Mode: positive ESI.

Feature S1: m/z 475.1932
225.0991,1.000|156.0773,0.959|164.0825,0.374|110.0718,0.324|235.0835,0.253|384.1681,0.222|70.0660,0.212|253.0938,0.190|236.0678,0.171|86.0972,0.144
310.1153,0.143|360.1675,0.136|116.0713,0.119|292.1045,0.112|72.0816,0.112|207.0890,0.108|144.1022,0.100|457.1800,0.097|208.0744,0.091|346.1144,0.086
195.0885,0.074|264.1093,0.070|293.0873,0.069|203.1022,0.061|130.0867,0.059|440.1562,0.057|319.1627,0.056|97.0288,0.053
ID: Likely formula C21H26N6O7 ([M+H]+, ion C21H27N6O7+). Likely class: Polypeptides. Eluted at 6.3 min.

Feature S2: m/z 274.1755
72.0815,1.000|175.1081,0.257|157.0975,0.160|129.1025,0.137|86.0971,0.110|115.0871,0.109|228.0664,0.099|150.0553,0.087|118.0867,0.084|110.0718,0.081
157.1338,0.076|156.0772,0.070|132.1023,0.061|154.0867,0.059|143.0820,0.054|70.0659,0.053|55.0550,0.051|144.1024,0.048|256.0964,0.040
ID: Likely formula C12H23N3O4 ([M+H]+, ion C12H24N3O4+). Eluted at 6.3 min.
Chance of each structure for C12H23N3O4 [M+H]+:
- Val-Gly-Val, CC(C)C(N)C(=O)NCC(=O)NC(C(=O)O)C(C)C (0.39)
- Gly-Val-Val, CC(C)C(NC(=O)C(NC(=O)CN)C(C)C)C(=O)O (0.04)
- not listed (0.57)

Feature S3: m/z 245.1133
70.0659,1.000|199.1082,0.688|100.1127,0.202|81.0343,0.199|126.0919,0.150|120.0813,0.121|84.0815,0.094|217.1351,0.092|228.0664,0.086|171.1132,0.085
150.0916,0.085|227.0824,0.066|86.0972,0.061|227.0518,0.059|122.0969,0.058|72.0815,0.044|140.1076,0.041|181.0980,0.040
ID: The ion is C10H17N2O5+. Likely class: Carboxylic acids and derivatives. Eluted at 6.3 min.

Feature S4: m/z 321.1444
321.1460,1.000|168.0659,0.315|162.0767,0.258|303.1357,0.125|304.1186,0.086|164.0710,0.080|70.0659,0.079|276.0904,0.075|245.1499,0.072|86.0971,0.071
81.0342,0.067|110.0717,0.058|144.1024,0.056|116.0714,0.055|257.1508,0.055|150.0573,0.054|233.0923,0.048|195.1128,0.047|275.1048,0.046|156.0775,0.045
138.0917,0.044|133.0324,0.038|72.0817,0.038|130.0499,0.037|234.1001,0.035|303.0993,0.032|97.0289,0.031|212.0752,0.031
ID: Ion formula probably C16H21N2O5+. Eluted at 6.3 min.

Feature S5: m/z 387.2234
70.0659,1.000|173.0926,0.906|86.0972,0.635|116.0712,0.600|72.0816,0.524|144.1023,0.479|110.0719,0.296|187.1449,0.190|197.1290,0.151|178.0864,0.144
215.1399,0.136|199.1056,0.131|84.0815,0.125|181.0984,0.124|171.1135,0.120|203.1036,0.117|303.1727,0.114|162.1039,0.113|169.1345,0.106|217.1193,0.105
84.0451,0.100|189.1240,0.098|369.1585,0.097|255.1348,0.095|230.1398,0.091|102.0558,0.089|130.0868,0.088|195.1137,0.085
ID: Likely formula C17H30N4O6 ([M+H]+, ion C17H31N4O6+). Eluted at 6.3 min.

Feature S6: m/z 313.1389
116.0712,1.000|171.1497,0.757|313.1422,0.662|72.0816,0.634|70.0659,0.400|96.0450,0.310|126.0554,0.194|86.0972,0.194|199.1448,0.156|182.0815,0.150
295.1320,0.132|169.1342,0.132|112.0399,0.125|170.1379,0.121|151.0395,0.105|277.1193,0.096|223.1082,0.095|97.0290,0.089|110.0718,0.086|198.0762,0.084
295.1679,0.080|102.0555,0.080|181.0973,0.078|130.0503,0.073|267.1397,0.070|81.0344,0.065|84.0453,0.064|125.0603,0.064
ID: Likely formula C14H20N2O6 ([M+H]+, ion C14H21N2O6+). Eluted at 6.3 min.

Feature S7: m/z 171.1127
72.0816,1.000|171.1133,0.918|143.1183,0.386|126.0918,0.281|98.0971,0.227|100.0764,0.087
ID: The ion is C8H15N2O2+. Likely class: Carboxylic acids and derivatives. Eluted at 6.3 min.

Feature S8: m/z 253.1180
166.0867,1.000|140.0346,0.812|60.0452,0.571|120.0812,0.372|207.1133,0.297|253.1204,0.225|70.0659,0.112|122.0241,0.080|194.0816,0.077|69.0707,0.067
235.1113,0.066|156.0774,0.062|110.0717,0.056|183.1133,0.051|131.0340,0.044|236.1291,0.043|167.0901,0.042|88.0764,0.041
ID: [M+H]+ of C12H16N2O4. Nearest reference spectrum Ser-phe, NC(CO)C(=O)NC(Cc1ccccc1)C(=O)O; the fit is partial, so an isomer is as likely. (Carboxylic acids and derivatives). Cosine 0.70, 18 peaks. Eluted at 6.3 min.

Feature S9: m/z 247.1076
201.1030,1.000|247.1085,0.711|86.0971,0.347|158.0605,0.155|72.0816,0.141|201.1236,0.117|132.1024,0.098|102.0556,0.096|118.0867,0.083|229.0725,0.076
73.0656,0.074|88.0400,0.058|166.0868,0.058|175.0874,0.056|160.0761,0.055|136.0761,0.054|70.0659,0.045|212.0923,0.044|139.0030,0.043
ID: The ion is C13H15N2O3+. Likely class: Carboxylic acids and derivatives. Eluted at 6.3 min.

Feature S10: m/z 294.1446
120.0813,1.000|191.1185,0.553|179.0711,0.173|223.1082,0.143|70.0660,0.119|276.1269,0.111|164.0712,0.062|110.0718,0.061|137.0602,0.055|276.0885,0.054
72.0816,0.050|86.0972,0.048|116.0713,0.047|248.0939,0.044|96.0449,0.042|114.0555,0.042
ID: Likely formula C14H19N3O4 ([M+H]+, ion C14H20N3O4+). Eluted at 6.3 min.

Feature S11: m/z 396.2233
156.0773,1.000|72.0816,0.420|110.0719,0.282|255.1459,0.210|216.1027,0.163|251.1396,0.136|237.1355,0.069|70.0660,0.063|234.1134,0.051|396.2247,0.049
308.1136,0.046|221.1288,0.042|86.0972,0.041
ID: Likely formula C18H29N5O5 ([M+H]+, ion C18H30N5O5+). Eluted at 6.3 min.

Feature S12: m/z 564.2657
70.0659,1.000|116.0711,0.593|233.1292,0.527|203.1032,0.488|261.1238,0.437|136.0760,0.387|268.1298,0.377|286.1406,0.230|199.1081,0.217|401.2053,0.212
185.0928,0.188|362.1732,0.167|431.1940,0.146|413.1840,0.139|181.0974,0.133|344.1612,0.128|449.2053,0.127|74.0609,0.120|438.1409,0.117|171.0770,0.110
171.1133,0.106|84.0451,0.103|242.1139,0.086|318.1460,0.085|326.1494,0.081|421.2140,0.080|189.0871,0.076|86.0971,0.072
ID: Likely formula C26H37N5O9 ([M+H]+, ion C26H38N5O9+). Likely class: Polypeptides. Eluted at 6.3 min.
Chance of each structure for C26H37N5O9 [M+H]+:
- CC(O)C(NC(=O)C1CCCN1C(=O)C(N)Cc1ccc(O)cc1)C(=O)NC(CO)C(=O)N1CCCC1C(=O)O (in silico) (0.10)
- not listed (0.90)

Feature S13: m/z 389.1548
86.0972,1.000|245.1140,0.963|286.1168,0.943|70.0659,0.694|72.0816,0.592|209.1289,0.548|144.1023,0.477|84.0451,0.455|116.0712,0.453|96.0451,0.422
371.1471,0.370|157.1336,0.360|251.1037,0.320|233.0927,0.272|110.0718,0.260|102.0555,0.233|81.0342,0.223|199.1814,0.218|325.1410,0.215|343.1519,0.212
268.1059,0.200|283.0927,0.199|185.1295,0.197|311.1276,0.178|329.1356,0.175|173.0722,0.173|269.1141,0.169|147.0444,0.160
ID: Best formula C16H24N2O9 as [M+H]+; not identified further. Eluted at 6.3 min.

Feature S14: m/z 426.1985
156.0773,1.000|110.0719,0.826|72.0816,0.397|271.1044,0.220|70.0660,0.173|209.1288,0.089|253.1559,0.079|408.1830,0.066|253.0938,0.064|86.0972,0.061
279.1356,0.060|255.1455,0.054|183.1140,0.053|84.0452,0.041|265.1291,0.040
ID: Likely formula C18H27N5O7 ([M+H]+, ion C18H28N5O7+). Likely class: Polypeptides. Eluted at 6.3 min.

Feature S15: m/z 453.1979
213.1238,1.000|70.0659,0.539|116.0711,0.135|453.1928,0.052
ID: The ion is C20H29N4O8+. Likely class: Polypeptides. Eluted at 6.3 min.

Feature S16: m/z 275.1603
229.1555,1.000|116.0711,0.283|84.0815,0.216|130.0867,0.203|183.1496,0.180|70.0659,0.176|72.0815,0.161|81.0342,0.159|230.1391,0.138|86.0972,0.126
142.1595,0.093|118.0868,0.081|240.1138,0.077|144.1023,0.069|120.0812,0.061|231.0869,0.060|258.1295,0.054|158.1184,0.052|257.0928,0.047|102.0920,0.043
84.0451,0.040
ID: Likely formula C12H22N2O5 ([M+H]+, ion C12H23N2O5+). Likely class: Carboxylic acids and derivatives. Eluted at 6.3 min.

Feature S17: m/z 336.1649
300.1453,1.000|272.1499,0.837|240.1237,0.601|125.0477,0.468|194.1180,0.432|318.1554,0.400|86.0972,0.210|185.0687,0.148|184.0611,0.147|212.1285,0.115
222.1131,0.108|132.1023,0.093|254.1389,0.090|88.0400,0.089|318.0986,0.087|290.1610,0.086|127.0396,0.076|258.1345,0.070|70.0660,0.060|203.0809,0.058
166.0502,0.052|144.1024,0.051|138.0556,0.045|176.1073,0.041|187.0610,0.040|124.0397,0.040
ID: Likely formula C14H25NO8 ([M+H]+, ion C14H26NO8+). Likely class: Carboxylic acids and derivatives. Eluted at 6.3 min.

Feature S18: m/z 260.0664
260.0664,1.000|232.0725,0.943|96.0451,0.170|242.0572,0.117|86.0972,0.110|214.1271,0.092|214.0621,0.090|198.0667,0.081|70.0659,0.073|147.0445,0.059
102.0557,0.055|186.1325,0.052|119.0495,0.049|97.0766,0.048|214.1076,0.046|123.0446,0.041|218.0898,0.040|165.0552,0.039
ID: Likely formula C12H9N3O4 ([M+H]+, ion C12H10N3O4+). Eluted at 6.3 min.

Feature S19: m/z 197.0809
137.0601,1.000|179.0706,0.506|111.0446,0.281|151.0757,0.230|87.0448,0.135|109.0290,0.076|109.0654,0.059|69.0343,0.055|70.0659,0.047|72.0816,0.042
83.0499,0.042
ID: Likely formula C10H12O4 ([M+H]+, ion C10H13O4+). Eluted at 6.3 min.

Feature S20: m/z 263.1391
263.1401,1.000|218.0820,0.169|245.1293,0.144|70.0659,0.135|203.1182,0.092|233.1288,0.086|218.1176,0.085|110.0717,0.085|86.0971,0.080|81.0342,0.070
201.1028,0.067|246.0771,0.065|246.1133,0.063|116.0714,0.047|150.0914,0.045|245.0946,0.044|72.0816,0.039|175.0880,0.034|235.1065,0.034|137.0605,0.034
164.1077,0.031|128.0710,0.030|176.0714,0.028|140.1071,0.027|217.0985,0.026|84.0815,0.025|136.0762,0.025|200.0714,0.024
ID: Ion formula probably C14H19N2O3+. May be an in-source fragment. Eluted at 6.4 min.

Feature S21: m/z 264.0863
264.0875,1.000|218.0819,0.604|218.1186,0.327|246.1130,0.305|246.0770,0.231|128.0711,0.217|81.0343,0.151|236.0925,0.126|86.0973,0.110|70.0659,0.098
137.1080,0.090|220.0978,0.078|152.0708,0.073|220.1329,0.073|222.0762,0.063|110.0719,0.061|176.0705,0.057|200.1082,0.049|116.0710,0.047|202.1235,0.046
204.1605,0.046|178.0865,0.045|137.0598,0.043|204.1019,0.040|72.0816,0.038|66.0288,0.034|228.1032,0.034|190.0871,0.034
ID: The ion is C13H14NO5+. Eluted at 6.4 min.

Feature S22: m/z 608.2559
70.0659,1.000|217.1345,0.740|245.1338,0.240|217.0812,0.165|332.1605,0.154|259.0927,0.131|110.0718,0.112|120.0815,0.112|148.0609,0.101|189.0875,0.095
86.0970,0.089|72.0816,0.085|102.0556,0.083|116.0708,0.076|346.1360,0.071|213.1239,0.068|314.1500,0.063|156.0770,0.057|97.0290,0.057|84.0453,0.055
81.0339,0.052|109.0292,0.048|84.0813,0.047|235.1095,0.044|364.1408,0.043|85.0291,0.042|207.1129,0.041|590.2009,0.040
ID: Likely formula C27H37N5O11 ([M+H]+, ion C27H38N5O11+). Likely class: Polypeptides. Eluted at 6.4 min.

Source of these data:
Source given for the study: cereal vinegar sediment (food)
Mass spectrometer: Q Exactive HF-X
Preparation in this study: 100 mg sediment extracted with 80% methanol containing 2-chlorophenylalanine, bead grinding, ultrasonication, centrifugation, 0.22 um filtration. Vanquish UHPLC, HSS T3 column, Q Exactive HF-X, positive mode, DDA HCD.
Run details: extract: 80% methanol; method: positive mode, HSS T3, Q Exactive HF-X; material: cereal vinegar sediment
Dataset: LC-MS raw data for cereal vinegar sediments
Keywords: cereal vinegar sediment, LC-MS
Accession: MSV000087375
